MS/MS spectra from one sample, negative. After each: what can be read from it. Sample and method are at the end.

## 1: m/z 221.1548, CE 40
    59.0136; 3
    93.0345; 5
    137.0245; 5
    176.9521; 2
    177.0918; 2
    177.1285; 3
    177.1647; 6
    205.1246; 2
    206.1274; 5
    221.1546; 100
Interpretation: The ion is C14H21O2-. Confidence 0.96. tR 78 s.
Assigned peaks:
- 59.0136: C2H3O2- loss of C12H18
- 93.0345: C6H5O- loss of C8H16O
- 177.0918: C11H13O2- loss of C3H8
- 177.1285: C12H17O- loss of C2H4O
- 177.1647: C13H21- loss of CO2
- 221.1546: C14H21O2- (precursor)

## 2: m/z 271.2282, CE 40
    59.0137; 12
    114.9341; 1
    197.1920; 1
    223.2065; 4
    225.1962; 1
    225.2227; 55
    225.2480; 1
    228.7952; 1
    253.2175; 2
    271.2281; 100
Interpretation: The ion is C16H31O3-. Confidence 1.00. tR 75 s.
Assigned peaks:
- 59.0137: C2H3O2-
- 223.2065: C15H27O- loss of CH4O2
- 225.2227: C15H29O- loss of CH2O2
- 271.2281: C16H31O3- (precursor)

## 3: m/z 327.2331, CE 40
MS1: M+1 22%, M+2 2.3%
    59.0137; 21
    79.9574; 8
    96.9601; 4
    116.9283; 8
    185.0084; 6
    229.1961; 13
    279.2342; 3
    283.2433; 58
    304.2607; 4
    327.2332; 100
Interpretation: [M-H]- of FA 22:6, C22H32O2. Confidence 0.91. tR 72 s.
Assigned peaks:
- 59.0137: C2H3O2-
- 229.1961: C17H25- loss of C5H6O2
- 283.2433: C21H31- loss of CO2
- 327.2332: C22H31O2- (precursor)

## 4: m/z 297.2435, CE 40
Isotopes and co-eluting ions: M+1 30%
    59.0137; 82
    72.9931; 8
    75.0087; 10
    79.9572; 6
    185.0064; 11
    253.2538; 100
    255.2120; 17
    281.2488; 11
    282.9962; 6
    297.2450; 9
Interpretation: Ion formula probably C18H33O3-. Confidence 0.88. tR 77 s.
Assigned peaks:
- 59.0137: C2H3O2-
- 72.9931: C2HO3-
- 75.0087: C2H3O3-
- 253.2538: C17H33O- loss of CO2
- 297.2450: C18H33O3- (precursor)

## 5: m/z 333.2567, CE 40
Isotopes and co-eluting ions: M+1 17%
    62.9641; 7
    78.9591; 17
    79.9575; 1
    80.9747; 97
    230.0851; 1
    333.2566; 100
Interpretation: Ion C18H38O3P-, likely [M-H]- of C18H39O3P; structure open. Confidence 0.95. tR 72 s.
Candidates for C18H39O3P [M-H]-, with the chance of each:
- CCCCCCCCCCCCCCCCCCO[PH](=O)O 29%
- octadecan-3-yl dihydrogen phosphite, CCCCCCCCCCCCCCCC(CC)OP(O)O 3%
- CC(C)CCCCCCCCCCCCCCCOP(O)O (in silico) 3%
- other 65%
Assigned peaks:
- 78.9591: O3P-
- 80.9747: H2O3P-
- 333.2566: C18H38O3P- (precursor)

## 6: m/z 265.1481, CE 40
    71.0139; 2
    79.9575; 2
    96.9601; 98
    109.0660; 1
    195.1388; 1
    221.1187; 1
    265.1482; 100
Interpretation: Ion C12H25O4S-, likely [M-H]- of C12H26O4S; structure open. Class: Organic sulfuric acids and derivatives. Confidence 0.95. tR 71 s.
Candidates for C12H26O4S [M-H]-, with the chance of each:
- Dodecyl sulfate, CCCCCCCCCCCCOS(=O)(=O)O 30%
- dodecan-5-yl hydrogen sulfate, CCCCCCCC(CCCC)OS(=O)(=O)O 6%
- dodecan-6-yl hydrogen sulfate, CCCCCCC(CCCCC)OS(=O)(=O)O 6%
- 7-methylundecyl hydrogen sulfate, CCCCC(C)CCCCCCOS(=O)(=O)O 4%
- 2-methylundecyl hydrogen sulfate, CCCCCCCCCC(C)COS(=O)(=O)O 4%
- other 50%
Assigned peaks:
- 96.9601: HO4S- loss of C12H24
- 265.1482: C12H25O4S- (precursor)

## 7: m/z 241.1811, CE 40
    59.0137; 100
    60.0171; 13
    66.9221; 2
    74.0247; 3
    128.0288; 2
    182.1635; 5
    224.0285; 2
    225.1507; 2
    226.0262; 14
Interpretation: Ion C14H25O3-, likely [M-H]- of C14H26O3; structure open. Confidence 0.90. tR 79 s.
Assigned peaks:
- 59.0137: C2H3O2- loss of C12H22O

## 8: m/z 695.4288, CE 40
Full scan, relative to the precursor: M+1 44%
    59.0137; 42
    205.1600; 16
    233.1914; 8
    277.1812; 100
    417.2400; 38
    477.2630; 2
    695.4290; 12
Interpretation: Neutral formula C40H60N2O8 ([M-H]-); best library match Antioxidant 697, SMILES CC(C)(C)c1cc(CCC(=O)OCCNC(=O)C(=O)NCCOC(=O)CCc2cc(C(C)(C)C)c(O)c(C(C)(C)C)c2)cc(C(C)(C)C)c1O. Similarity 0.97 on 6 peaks. tR 79 s.
Assigned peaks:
- 59.0137: C2H3O2- acetate or sugar cross-ring ion
- 205.1600: C14H21O-
- 233.1914: C16H25O-
- 277.1812: C17H25O3-
- 417.2400: C23H33N2O5-
- 695.4290: C40H59N2O8- (precursor)

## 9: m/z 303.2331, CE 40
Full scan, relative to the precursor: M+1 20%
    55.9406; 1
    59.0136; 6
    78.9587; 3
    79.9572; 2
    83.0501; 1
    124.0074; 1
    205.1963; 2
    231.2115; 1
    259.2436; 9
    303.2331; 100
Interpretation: Ion C20H31O2-, likely [M-H]- of C20H32O2; structure open. Confidence 0.94. tR 73 s.
Assigned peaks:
- 59.0136: C2H3O2-
- 83.0501: C5H7O-
- 205.1963: C15H25- loss of C5H6O2
- 231.2115: C17H27- loss of C3H4O2
- 259.2436: C19H31- loss of CO2
- 303.2331: C20H31O2- (precursor)

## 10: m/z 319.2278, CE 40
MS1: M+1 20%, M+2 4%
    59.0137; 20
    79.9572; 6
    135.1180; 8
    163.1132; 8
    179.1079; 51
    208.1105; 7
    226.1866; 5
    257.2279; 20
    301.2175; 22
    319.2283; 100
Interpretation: [M-H]- of FA 20:4;O, C20H32O3; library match, given at the level the spectrum supports. tR 74 s.
Assigned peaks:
- 59.0137: C2H3O2-
- 135.1180: C10H15- loss of C10H16O3
- 163.1132: C11H15O- loss of C9H16O2
- 179.1079: C11H15O2- loss of C9H16O
- 208.1105: C12H16O3-•
- 257.2279: C19H29- loss of CH2O3
- 301.2175: C20H29O2- loss of H2O
- 319.2283: C20H31O3- (precursor)

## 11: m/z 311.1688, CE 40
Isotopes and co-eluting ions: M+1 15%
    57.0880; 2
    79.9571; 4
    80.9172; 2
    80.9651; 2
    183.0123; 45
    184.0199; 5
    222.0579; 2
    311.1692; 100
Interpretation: Ion C17H27O3S-, likely [M-H]- of C17H28O3S; structure open. Confidence 0.97. tR 69 s.
Candidates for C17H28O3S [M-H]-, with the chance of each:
- 4-undecan-3-ylbenzenesulfonic acid, CCCCCCCCC(CC)c1ccc(S(=O)(=O)O)cc1 13%
- 4-undecan-6-ylbenzenesulfonic acid, CCCCCC(CCCCC)c1ccc(S(=O)(=O)O)cc1 11%
- C11-LAS, CCCCCCC(CCCC)c1ccc(S(=O)(=O)O)cc1 7%
- 4-undecan-2-ylbenzenesulfonic acid, CCCCCCCCCC(C)c1ccc(S(=O)(=O)O)cc1 7%
- other 62%
Assigned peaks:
- 80.9651: HO3S-
- 183.0123: C8H7O3S- loss of C9H20
- 184.0199: C8H8O3S-•
- 311.1692: C17H27O3S- (precursor)

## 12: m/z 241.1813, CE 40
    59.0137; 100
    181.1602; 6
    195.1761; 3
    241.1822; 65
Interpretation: Ion C14H25O3-, likely [M-H]- of C14H26O3; structure open. Confidence 0.92. tR 76 s.
Assigned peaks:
- 59.0137: C2H3O2- loss of C12H22O
- 181.1602: C12H21O- loss of C2H4O2
- 241.1822: C14H25O3- (precursor)

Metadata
Acquired on: Thermo Q Exactive HF-X Orbitrap
Preparation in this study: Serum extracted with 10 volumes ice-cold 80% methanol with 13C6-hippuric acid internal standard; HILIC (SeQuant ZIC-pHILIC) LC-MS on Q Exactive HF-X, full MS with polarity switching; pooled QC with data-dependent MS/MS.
Run type: pooled QC
Method: negative ion data-dependent MS/MS
Sample: material: Blood (serum); chromatography: HILIC; SeQuant ZIC- pHILIC (150 x 2.1mm,5um)
Dataset: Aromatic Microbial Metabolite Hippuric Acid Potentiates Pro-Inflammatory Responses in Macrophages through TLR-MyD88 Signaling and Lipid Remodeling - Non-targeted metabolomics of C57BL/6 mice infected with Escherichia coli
